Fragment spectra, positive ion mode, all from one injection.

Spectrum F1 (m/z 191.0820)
{70.0655, 378} <C4H8N+ (C6H3NO2 lost)>
{80.0498, 27} <C5H6N+ (C5H5NO2 lost)>
{94.0288, 30} <C5H4NO+ (C5H7NO lost)>
{96.0446, 24} <C5H6NO+ (C5H5NO lost)>
{108.0448, 22} <C6H6NO+ (C4H5NO lost)>
{123.0923, 23}
{163.0871, 40} <C9H11N2O+ (CO lost)>
{172.1116, 30}
{173.0710, 101} <C10H9N2O+ (H2O lost)>
{191.0819, 999} <C10H11N2O2+ (precursor)>
What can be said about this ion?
The ion is C10H11N2O2+. RT = 108 s

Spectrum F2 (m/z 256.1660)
{70.0655, 595} <C4H8N+ (C8H14N2O3 lost)>
{72.0810, 74} <C4H10N+ (C8H12N2O3 lost)>
{84.0811, 67} <C5H10N+ (C7H12N2O3 lost)>
{86.0603, 999} <C4H8NO+ (C8H14N2O2 lost)>
{86.0966, 185} <C5H12N+ (C7H10N2O3 lost)>
{115.0869, 784} <C5H11N2O+ (C7H11NO2 lost)>
{143.0820, 325} <C6H11N2O2+ (C6H11NO lost)>
{143.1185, 184} <C7H15N2O+ (C5H7NO2 lost)>
{149.0601, 187} <C9H9O2+ (C3H13N3O lost)>
{171.0767, 235} <C7H11N2O3+ (C5H11N lost)>
What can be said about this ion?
Best ion formula, uncertain: C12H22N3O3+. Likely class: Carboxylic acids and derivatives. RT = 108 s

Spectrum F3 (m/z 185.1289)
{72.0811, 433} <C4H10N+ (C5H7NO2 lost)>
{74.0968, 756} <C4H12N+ (C5H5NO2 lost)>
{84.0447, 898} <C4H6NO+ (C5H11NO lost)>
{84.0810, 593} <C5H10N+ (C4H7NO2 lost)>
{86.0968, 553} <C5H12N+ (C4H5NO2 lost)>
{109.0652, 445} <C7H9O+ (C2H8N2O lost)>
{140.1073, 654} <C8H14NO+ (CH3NO lost)>
{166.0868, 441}
{168.1022, 999} <C9H14NO2+ (NH3 lost)>
{185.1290, 501} <C9H17N2O2+ (precursor)>
Identity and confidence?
The ion is C9H17N2O2+. RT = 110 s

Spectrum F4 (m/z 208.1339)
{70.0655, 999} <C4H8N+ (C8H10O2 lost)>
{136.0760, 65} <C8H10NO+ (C4H8O lost)>
{150.0917, 318} <C9H12NO+ (C3H6O lost)>
{163.1233, 90}
{165.1025, 105}
{190.1229, 134} <C12H16NO+ (H2O lost)>
{191.0821, 233}
{191.1175, 173}
{192.1022, 68} <C11H14NO2+ (CH4 lost)>
{192.1389, 109}
Annotation?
The ion is C12H18NO2+. RT = 110 s

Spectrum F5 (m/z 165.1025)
{82.0653, 72} <C5H8N+ (C4H5NO lost)>
{96.0807, 44} <C6H10N+ (C3H3NO lost)>
{110.0600, 31} <C6H8NO+ (C3H5N lost)>
{120.0813, 170} <C8H10N+ (CH3NO lost)>
{124.0757, 54} <C7H10NO+ (C2H3N lost)>
{137.0708, 29} <C7H9N2O+ (C2H4 lost)>
{137.1076, 66} <C8H13N2+ (CO lost)>
{148.0759, 61} <C9H10NO+ (NH3 lost)>
{148.1124, 110}
{165.1024, 999} <C9H13N2O+ (precursor)>
What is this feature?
The ion is C9H13N2O+. RT = 111 s

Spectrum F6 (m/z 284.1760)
{70.0655, 225} <C4H8N+>
{89.0595, 23}
{109.0763, 999} <C6H9N2+ (C11H13NO lost)>
{110.0799, 41}
{175.0994, 47}
{188.1075, 508} <C12H14NO+ (C5H8N2 lost)>
{189.1151, 181} <C12H15NO+•>
{257.1652, 795} <C16H21N2O+ (HCN lost)>
{258.1684, 86}
{284.1758, 50} <C17H22N3O+ (precursor)>
Annotation?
The ion is C17H22N3O+. RT = 112 s

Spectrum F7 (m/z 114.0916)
{55.0548, 132} <C4H7+ (C2H5NO lost)>
{69.0703, 31}
{70.0655, 38}
{72.0811, 999} <C4H10N+ (C2H2O lost)>
{72.9374, 62}
{90.9476, 19}
{96.0810, 18}
{97.0650, 23}
{97.1014, 14}
{114.0917, 425} <C6H12NO+ (precursor)>
Best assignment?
The ion is C6H12NO+. RT = 112 s

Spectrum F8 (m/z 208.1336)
{70.0655, 999} <C4H8N+ (C8H10O2 lost)>
{135.0555, 82}
{149.0710, 87}
{150.0914, 55} <C9H12NO+ (C3H6O lost)>
{163.0865, 119}
{163.1230, 105}
{190.1226, 160} <C12H16NO+ (H2O lost)>
{191.0827, 75}
{191.1174, 94}
{208.1329, 70} <C12H18NO2+ (precursor)>
Annotation?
The ion is C12H18NO2+. RT = 112 s

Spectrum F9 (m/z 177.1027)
{70.0653, 39}
{109.0761, 58} <C6H9N2+ (C4H4O lost)>
{120.0811, 999} <C8H10N+ (C2H3NO lost)>
{128.9505, 43}
{134.0962, 53} <C9H12N+ (HNCO lost)>
{149.1073, 56} <C9H13N2+ (CO lost)>
{159.0916, 63} <C10H11N2+ (H2O lost)>
{160.0759, 123} <C10H10NO+ (NH3 lost)>
{160.1122, 262}
{177.1023, 531} <C10H13N2O+ (precursor)>
Identity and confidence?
Ion C10H13N2O+, likely [M+H]+ of C10H12N2O; structure open. RT = 112 s

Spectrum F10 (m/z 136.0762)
{58.0291, 111} <C2H4NO+ (C6H6 lost)>
{91.0542, 999} <C7H7+ (CH3NO lost)>
{92.0579, 134}
{93.0700, 120} <C7H9+ (HNCO lost)>
{94.0652, 386} <C6H8N+ (C2H2O lost)>
{105.0338, 154} <C7H5O+ (CH5N lost)>
{109.0765, 445}
{110.0603, 185} <C6H8NO+ (C2H2 lost)>
{119.0858, 241}
{136.0762, 677} <C8H10NO+ (precursor)>
Which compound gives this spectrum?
The ion is C8H10NO+. RT = 113 s

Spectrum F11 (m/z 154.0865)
{58.0657, 818} <C3H8N+ (C5H4O2 lost)>
{70.0656, 242} <C4H8N+ (C4H4O2 lost)>
{84.0810, 999} <C5H10N+ (C3H2O2 lost)>
{93.0700, 323} <C7H9+ (CH3NO2 lost)>
{96.0808, 388} <C6H10N+ (C2H2O2 lost)>
{108.0810, 422} <C7H10N+ (CH2O2 lost)>
{111.0807, 217} <C7H11O+ (HNCO lost)>
{112.0758, 260} <C6H10NO+ (C2H2O lost)>
{136.0762, 950} <C8H10NO+ (H2O lost)>
{154.0860, 485} <C8H12NO2+ (precursor)>
Annotation?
The ion is C8H12NO2+. RT = 114 s

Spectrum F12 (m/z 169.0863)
{70.0654, 90}
{81.0701, 289} <C6H9+ (C3H4O3 lost)>
{109.0651, 999} <C7H9O+ (C2H4O2 lost)>
{111.0444, 252} <C6H7O2+ (C3H6O lost)>
{123.0806, 362} <C8H11O+ (CH2O2 lost)>
{127.0756, 142} <C7H11O2+ (C2H2O lost)>
{150.0917, 69}
{151.0761, 89} <C9H11O2+ (H2O lost)>
{152.1077, 58}
{169.0866, 139} <C9H13O3+ (precursor)>
What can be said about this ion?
The ion is C9H13O3+. Possibly formed in the source. RT = 115 s

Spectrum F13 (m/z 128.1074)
{55.0548, 55} <C4H7+ (C3H7NO lost)>
{58.0293, 67} <C2H4NO+ (C5H10 lost)>
{58.0656, 999} <C3H8N+ (C4H6O lost)>
{68.9825, 47}
{69.0703, 46} <C5H9+ (C2H5NO lost)>
{72.0448, 167} <C3H6NO+ (C4H8 lost)>
{82.0140, 67}
{86.9928, 61}
{100.0246, 94}
{128.1071, 199} <C7H14NO+ (precursor)>
Identity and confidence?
The ion is C7H14NO+. RT = 116 s

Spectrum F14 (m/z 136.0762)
{58.0293, 355} <C2H4NO+ (C6H6 lost)>
{68.0500, 60} <C4H6N+ (C4H4O lost)>
{81.0449, 59}
{91.0544, 579} <C7H7+ (CH3NO lost)>
{94.0653, 77} <C6H8N+ (C2H2O lost)>
{105.0338, 400} <C7H5O+ (CH5N lost)>
{108.0811, 128} <C7H10N+ (CO lost)>
{109.0762, 414}
{119.0858, 58}
{136.0763, 999} <C8H10NO+ (precursor)>
Annotation?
The ion is C8H10NO+. RT = 117 s

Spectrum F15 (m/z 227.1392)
{70.0655, 999} <C4H8N+ (C7H11NO3 lost)>
{74.0968, 38}
{84.0808, 39}
{86.0603, 251} <C4H8NO+ (C7H11NO2 lost)>
{86.0968, 78} <C5H12N+ (C6H7NO3 lost)>
{87.0999, 38}
{166.0869, 41} <C9H12NO2+ (C2H7NO lost)>
{181.0978, 101} <C9H13N2O2+ (C2H6O lost)>
{184.1342, 38}
{211.1443, 38}
What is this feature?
Ion C11H19N2O3+, likely [M+H]+ of C11H18N2O3; structure open. RT = 117 s

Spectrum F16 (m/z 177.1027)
{96.0444, 63} <C5H6NO+ (C5H7N lost)>
{107.0604, 38} <C6H7N2+ (C4H6O lost)>
{120.0811, 86} <C8H10N+ (C2H3NO lost)>
{132.0812, 37} <C9H10N+ (CH3NO lost)>
{149.1073, 54} <C9H13N2+ (CO lost)>
{159.0549, 48}
{159.0915, 46} <C10H11N2+ (H2O lost)>
{160.0760, 81} <C10H10NO+ (NH3 lost)>
{160.1120, 71}
{177.1025, 999} <C10H13N2O+ (precursor)>
What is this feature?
The ion is C10H13N2O+. RT = 118 s

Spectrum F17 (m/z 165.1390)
{70.0655, 50} <C4H8N+ (C6H9N lost)>
{106.0652, 68} <C7H8N+ (C3H9N lost)>
{120.0810, 40} <C8H10N+ (C2H7N lost)>
{122.0967, 119} <C8H12N+ (C2H5N lost)>
{134.0606, 49}
{137.1077, 73} <C8H13N2+ (C2H4 lost)>
{148.1125, 999} <C10H14N+ (NH3 lost)>
{149.1155, 55}
{150.0787, 24}
{165.1391, 722} <C10H17N2+ (precursor)>
Annotation?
The ion is C10H17N2+. RT = 119 s

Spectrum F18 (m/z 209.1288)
{70.0655, 418} <C4H8N+ (C7H9NO2 lost)>
{105.0337, 240} <C7H5O+ (C4H12N2O lost)>
{149.0598, 530} <C9H9O2+ (C2H8N2 lost)>
{153.1026, 247} <C8H13N2O+ (C3H4O lost)>
{165.1024, 769} <C9H13N2O+ (C2H4O lost)>
{177.1023, 229} <C10H13N2O+ (CH4O lost)>
{191.1181, 284} <C11H15N2O+ (H2O lost)>
{193.0977, 999} <C10H13N2O2+ (CH4 lost)>
{193.1336, 316}
{209.1282, 632} <C11H17N2O2+ (precursor)>
Best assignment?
The ion is C11H17N2O2+. RT = 119 s

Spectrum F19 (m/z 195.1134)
{53.0392, 178} <C4H5+ (C6H10N2O2 lost)>
{70.0655, 256} <C4H8N+ (C6H7NO2 lost)>
{81.0337, 999} <C5H5O+ (C5H10N2O lost)>
{98.0600, 182} <C5H8NO+ (C5H7NO lost)>
{122.0603, 458} <C7H8NO+ (C3H7NO lost)>
{149.1076, 330} <C9H13N2+ (CH2O2 lost)>
{150.0913, 260} <C9H12NO+ (CH3NO lost)>
{177.1023, 540} <C10H13N2O+ (H2O lost)>
{178.0867, 269} <C10H12NO2+ (NH3 lost)>
{195.1134, 752} <C10H15N2O2+ (precursor)>
Identity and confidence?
The ion is C10H15N2O2+. RT = 119 s

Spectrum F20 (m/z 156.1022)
{58.0657, 999} <C3H8N+ (C5H6O2 lost)>
{70.0655, 970} <C4H8N+ (C4H6O2 lost)>
{86.0966, 736} <C5H12N+ (C3H2O2 lost)>
{97.0649, 332} <C6H9O+ (C2H5NO lost)>
{111.0443, 143} <C6H7O2+ (C2H7N lost)>
{111.0808, 203} <C7H11O+ (CH3NO lost)>
{124.0762, 273} <C7H10NO+ (CH4O lost)>
{125.0602, 597} <C7H9O2+ (CH5N lost)>
{128.1073, 271} <C7H14NO+ (CO lost)>
{156.1023, 691} <C8H14NO2+ (precursor)>
What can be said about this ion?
The ion is C8H14NO2+. RT = 120 s

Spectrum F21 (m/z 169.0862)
{72.0811, 171}
{81.0701, 309} <C6H9+ (C3H4O3 lost)>
{109.0651, 999} <C7H9O+ (C2H4O2 lost)>
{111.0443, 348} <C6H7O2+ (C3H6O lost)>
{123.0807, 413} <C8H11O+ (CH2O2 lost)>
{127.0760, 163} <C7H11O2+ (C2H2O lost)>
{140.1074, 152}
{150.0916, 120}
{152.0708, 255}
{169.0865, 156} <C9H13O3+ (precursor)>
Annotation?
Ion C9H13O3+, likely [M+H]+ of C9H12O3; structure open. RT = 120 s.
Chance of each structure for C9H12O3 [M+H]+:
  3-methyl-2-(3-oxobutyl)-2H-furan-5-one, CC(=O)CCC1OC(=O)C=C1C, p=0.40
  3,5-dimethyl-5-(2-oxopropyl)furan-2-one, CC(=O)CC1(C)C=C(C)C(=O)O1, p=0.10
  CC(=O)CCC1=C(C)COC1=O (in silico), p=0.05
  none of these, p=0.45

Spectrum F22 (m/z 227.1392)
{68.0499, 194} <C4H6N+ (C7H13NO3 lost)>
{70.0655, 159} <C4H8N+ (C7H11NO3 lost)>
{86.0602, 510} <C4H8NO+ (C7H11NO2 lost)>
{86.0966, 999} <C5H12N+ (C6H7NO3 lost)>
{123.0811, 63} <C8H11O+ (C3H8N2O2 lost)>
{153.1389, 228} <C9H17N2+ (C2H2O3 lost)>
{181.1339, 452} <C10H17N2O+ (CH2O2 lost)>
{199.1450, 99} <C10H19N2O2+ (CO lost)>
{209.1296, 109} <C11H17N2O2+ (H2O lost)>
{227.1401, 516} <C11H19N2O3+ (precursor)>
What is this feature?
Ion C11H19N2O3+, likely [M+H]+ of C11H18N2O3; structure open. Likely class: Carboxylic acids and derivatives. RT = 120 s.
Chance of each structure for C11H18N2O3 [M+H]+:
  CC(C)CC1NC(=O)C2C(O)CCN2C1=O, p=0.27
  cyclo(L-Leu-L-4-Hyp), CC(C)CC1NC(=O)C2CC(O)CN2C1=O, p=0.12
  cyclo(2-Hydroxy-Pro-Leu), CC(C)CC1NC(=O)C2(O)CCCN2C1=O, p=0.09
  CCC(C)C1NC(=O)C2C(O)CCN2C1=O, p=0.06
  CC(C)CC1N=C(O)C2CCC(O)N2C1=O, p=0.06
  none of these, p=0.40

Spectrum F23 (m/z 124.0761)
{55.8975, 13}
{70.0655, 16} <C4H8N+ (C3H2O lost)>
{79.0543, 18} <C6H7+ (CH3NO lost)>
{82.0654, 82} <C5H8N+ (C2H2O lost)>
{106.0654, 294} <C7H8N+ (H2O lost)>
{124.0761, 999} <C7H10NO+ (precursor)>
Best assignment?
Ion C7H10NO+, likely [M+H]+ of C7H9NO; structure open. RT = 120 s.
Chance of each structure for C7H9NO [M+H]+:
  1-(2,3-dihydropyridin-5-yl)ethanone, CC(=O)C1=CCCN=C1, p=0.10
  2,3,5,6-tetrahydropyrrolizin-1-one, O=C1CCN2CCC=C12, p=0.07
  none of these, p=0.83

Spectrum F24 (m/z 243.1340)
{70.0655, 110} <C4H8N+ (C7H11NO4 lost)>
{84.0446, 168} <C4H6NO+ (C7H13NO3 lost)>
{84.0811, 106} <C5H10N+ (C6H9NO4 lost)>
{86.0967, 999} <C5H12N+ (C6H7NO4 lost)>
{97.0650, 64} <C6H9O+ (C5H10N2O3 lost)>
{129.0664, 64} <C5H9N2O2+ (C6H10O2 lost)>
{141.0663, 113} <C6H9N2O2+ (C5H10O2 lost)>
{171.1495, 57} <C9H19N2O+ (C2O3 lost)>
{197.1290, 415} <C10H17N2O2+ (CH2O2 lost)>
{225.1238, 96} <C11H17N2O3+ (H2O lost)>
Annotation?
Ion C11H19N2O4+, likely [M+H]+ of C11H18N2O4; structure open. RT = 121 s.
Chance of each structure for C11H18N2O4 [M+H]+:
  CC(C)CC1NC(=O)C(CCC(=O)O)NC1=O, p=0.18
  none of these, p=0.82

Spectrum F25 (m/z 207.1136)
{70.0656, 999} <C4H8N+ (C7H7NO2 lost)>
{109.0762, 227} <C6H9N2+ (C5H6O2 lost)>
{112.0758, 276} <C6H10NO+ (C5H5NO lost)>
{162.0914, 179} <C10H12NO+ (CH3NO lost)>
{163.0865, 349} <C9H11N2O+ (C2H4O lost)>
{165.1031, 238} <C9H13N2O+ (C2H2O lost)>
{189.1025, 213} <C11H13N2O+ (H2O lost)>
{190.0853, 162}
{190.1224, 288}
{207.1130, 715} <C11H15N2O2+ (precursor)>
Best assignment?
The ion is C11H15N2O2+. Possibly formed in the source. RT = 121 s

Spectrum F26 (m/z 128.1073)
{55.0548, 40} <C4H7+ (C3H7NO lost)>
{57.0704, 185} <C4H9+ (C3H5NO lost)>
{67.0547, 210} <C5H7+ (C2H7NO lost)>
{70.0656, 42} <C4H8N+ (C3H6O lost)>
{78.9973, 29}
{84.0810, 347} <C5H10N+ (C2H4O lost)>
{85.0650, 999} <C5H9O+ (C2H5N lost)>
{88.9528, 84}
{97.0079, 48}
{112.0759, 391} <C6H10NO+ (CH4 lost)>
Annotation?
The ion is C7H14NO+. RT = 121 s

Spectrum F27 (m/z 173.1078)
{72.0812, 9}
{81.0703, 11} <C6H9+ (C5H4N2 lost)>
{91.0542, 32} <C7H7+ (C4H6N2 lost)>
{92.0577, 9}
{95.0605, 233} <C5H7N2+ (C6H6 lost)>
{96.0638, 24}
{97.0650, 17}
{128.1075, 17}
{156.1023, 25}
{173.1078, 999} <C11H13N2+ (precursor)>
Annotation?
The ion is C11H13N2+. RT = 123 s

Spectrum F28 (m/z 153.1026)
{58.0656, 47} <C3H8N+ (C5H5NO lost)>
{69.0450, 58} <C3H5N2+ (C5H8O lost)>
{80.0497, 76} <C5H6N+ (C3H7NO lost)>
{93.0700, 57} <C7H9+ (CH4N2O lost)>
{97.0763, 46} <C5H9N2+ (C3H4O lost)>
{108.0809, 61} <C7H10N+ (CH3NO lost)>
{111.0805, 72} <C7H11O+ (CH2N2 lost)>
{125.1077, 44} <C7H13N2+ (CO lost)>
{136.0762, 39} <C8H10NO+ (NH3 lost)>
{153.1025, 999} <C8H13N2O+ (precursor)>
Annotation?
The ion is C8H13N2O+. RT = 123 s

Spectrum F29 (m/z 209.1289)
{70.0655, 701} <C4H8N+ (C7H9NO2 lost)>
{100.0758, 195} <C5H10NO+ (C6H7NO lost)>
{112.0759, 667} <C6H10NO+ (C5H7NO lost)>
{140.0714, 173} <C7H10NO2+ (C4H7N lost)>
{150.0914, 228} <C9H12NO+ (C2H5NO lost)>
{163.0869, 257} <C9H11N2O+ (C2H6O lost)>
{164.1068, 116} <C10H14NO+ (CH3NO lost)>
{191.1182, 460} <C11H15N2O+ (H2O lost)>
{192.1012, 157}
{209.1284, 999} <C11H17N2O2+ (precursor)>
Best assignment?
The ion is C11H17N2O2+. RT = 123 s

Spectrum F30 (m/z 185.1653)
{70.0655, 999} <C4H8N+ (C6H13NO lost)>
{84.9597, 58}
{86.0968, 96} <C5H12N+ (C5H9NO lost)>
{109.0650, 87}
{140.1076, 72} <C8H14NO+ (C2H7N lost)>
{158.0597, 53}
{166.0866, 61}
{168.1020, 124}
{168.1387, 610} <C10H18NO+ (NH3 lost)>
{185.1653, 397} <C10H21N2O+ (precursor)>
What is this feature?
The ion is C10H21N2O+. RT = 124 s

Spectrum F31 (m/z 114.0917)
{58.0656, 67} <C3H8N+ (C3H4O lost)>
{67.0548, 34} <C5H7+ (CH5NO lost)>
{69.0703, 277} <C5H9+ (CH3NO lost)>
{71.0859, 201} <C5H11+ (HNCO lost)>
{72.0812, 65} <C4H10N+ (C2H2O lost)>
{72.9376, 62}
{79.0546, 65} <C6H7+ (H2O + NH3 lost)>
{96.0811, 81} <C6H10N+ (H2O lost)>
{97.0650, 714} <C6H9O+ (NH3 lost)>
{114.0917, 999} <C6H12NO+ (precursor)>
Best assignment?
Ion C6H12NO+, likely [M+H]+ of C6H11NO; structure open. RT = 124 s

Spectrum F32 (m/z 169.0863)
{81.0702, 316} <C6H9+ (C3H4O3 lost)>
{109.0652, 999} <C7H9O+ (C2H4O2 lost)>
{111.0443, 356} <C6H7O2+ (C3H6O lost)>
{113.1075, 680}
{123.0808, 558} <C8H11O+ (CH2O2 lost)>
{127.0756, 166} <C7H11O2+ (C2H2O lost)>
{150.0917, 117}
{151.0760, 86} <C9H11O2+ (H2O lost)>
{152.1073, 129}
{169.0869, 116} <C9H13O3+ (precursor)>
What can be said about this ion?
Ion C9H13O3+, likely [M+H]+ of C9H12O3; structure open. RT = 125 s.
Chance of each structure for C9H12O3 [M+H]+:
  3-methyl-2-(3-oxobutyl)-2H-furan-5-one, CC(=O)CCC1OC(=O)C=C1C, p=0.22
  3,5-dimethyl-5-(2-oxopropyl)furan-2-one, CC(=O)CC1(C)C=C(C)C(=O)O1, p=0.10
  CC(=O)CCC1=C(C)COC1=O (in silico), p=0.05
  none of these, p=0.63

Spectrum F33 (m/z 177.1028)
{94.0651, 24}
{105.0699, 60} <C8H9+ (C2H4N2O lost)>
{120.0812, 999} <C8H10N+ (C2H3NO lost)>
{121.0845, 39}
{135.0918, 34}
{150.0916, 30}
{160.0757, 58} <C10H10NO+ (NH3 lost)>
{160.1120, 37}
{161.0713, 28}
{177.1025, 601} <C10H13N2O+ (precursor)>
Which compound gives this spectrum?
The ion is C10H13N2O+. RT = 126 s

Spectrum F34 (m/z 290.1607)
{70.0655, 236}
{84.0810, 102}
{86.0966, 117}
{101.0601, 200} <C5H9O2+ (C8H15NO4 lost)>
{109.0652, 121} <C7H9O+ (C6H15NO5 lost)>
{127.0757, 369} <C7H11O2+ (C6H13NO4 lost)>
{139.1122, 136} <C9H15O+ (C4H9NO5 lost)>
{167.1068, 232} <C10H15O2+ (C3H9NO4 lost)>
{169.0862, 999} <C9H13O3+ (C4H11NO3 lost)>
{227.1292, 195} <C12H19O4+ (CH5NO2 lost)>
What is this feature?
The ion is C13H24NO6+. RT = 126 s

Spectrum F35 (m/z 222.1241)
{70.0656, 907} <C4H8N+ (C7H8N2O2 lost)>
{84.0810, 825} <C5H10N+ (C6H6N2O2 lost)>
{120.0811, 354} <C8H10N+ (C3H6N2O2 lost)>
{129.1027, 999} <C6H13N2O+ (C5H3NO lost)>
{155.0818, 285} <C7H11N2O2+ (C4H5N lost)>
{179.1182, 987} <C10H15N2O+ (HNCO lost)>
{204.1377, 374}
{205.0976, 633} <C11H13N2O2+ (NH3 lost)>
{205.1336, 346}
{222.1243, 664} <C11H16N3O2+ (precursor)>
Best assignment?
Ion C11H16N3O2+, likely [M+H]+ of C11H15N3O2; structure open. RT = 128 s

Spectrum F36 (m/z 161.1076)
{84.9599, 13}
{94.0651, 11} <C6H8N+ (C4H5N lost)>
{101.9501, 12}
{118.0651, 10} <C8H8N+ (C2H5N lost)>
{120.0811, 229} <C8H10N+ (C2H3N lost)>
{133.0764, 40} <C8H9N2+ (C2H4 lost)>
{134.0605, 21}
{144.0812, 16} <C10H10N+ (NH3 lost)>
{146.0839, 12}
{161.1075, 999} <C10H13N2+ (precursor)>
Identity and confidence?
The ion is C10H13N2+. RT = 129 s

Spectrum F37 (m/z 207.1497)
{70.0655, 69} <C4H8N+ (C8H11NO lost)>
{110.0602, 41} <C6H8NO+ (C6H11N lost)>
{123.0918, 47} <C7H11N2+ (C5H8O lost)>
{148.0760, 39} <C9H10NO+ (C3H9N lost)>
{162.0916, 51} <C10H12NO+ (C2H7N lost)>
{165.1028, 42} <C9H13N2O+ (C3H6 lost)>
{189.1030, 49}
{190.0863, 47}
{190.1230, 441} <C12H16NO+ (NH3 lost)>
{207.1496, 999} <C12H19N2O+ (precursor)>
Identity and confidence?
The ion is C12H19N2O+. RT = 129 s

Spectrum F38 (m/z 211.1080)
{70.0655, 96} <C4H8N+ (C6H7NO3 lost)>
{105.0338, 66} <C7H5O+ (C3H10N2O2 lost)>
{108.0447, 72} <C6H6NO+ (C4H9NO2 lost)>
{112.0759, 42} <C6H10NO+ (C4H5NO2 lost)>
{149.0600, 116} <C9H9O2+ (CH6N2O lost)>
{152.1075, 45} <C9H14NO+ (CHNO2 lost)>
{165.1022, 94} <C9H13N2O+ (CH2O2 lost)>
{193.0975, 72} <C10H13N2O2+ (H2O lost)>
{193.1346, 42}
{211.1083, 999} <C10H15N2O3+ (precursor)>
Best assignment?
Best ion formula, uncertain: C10H15N2O3+. RT = 129 s

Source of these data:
Organism: Homo sapiens
MS platform: Q Exactive
Run details: method: C18 LC-MS/MS positive mode DDA, Q Exactive; treatment: hydrogen peroxide bleaching; material: tooth crown (enamel and dentin)
Dataset: phase 3 300 human teeth samples
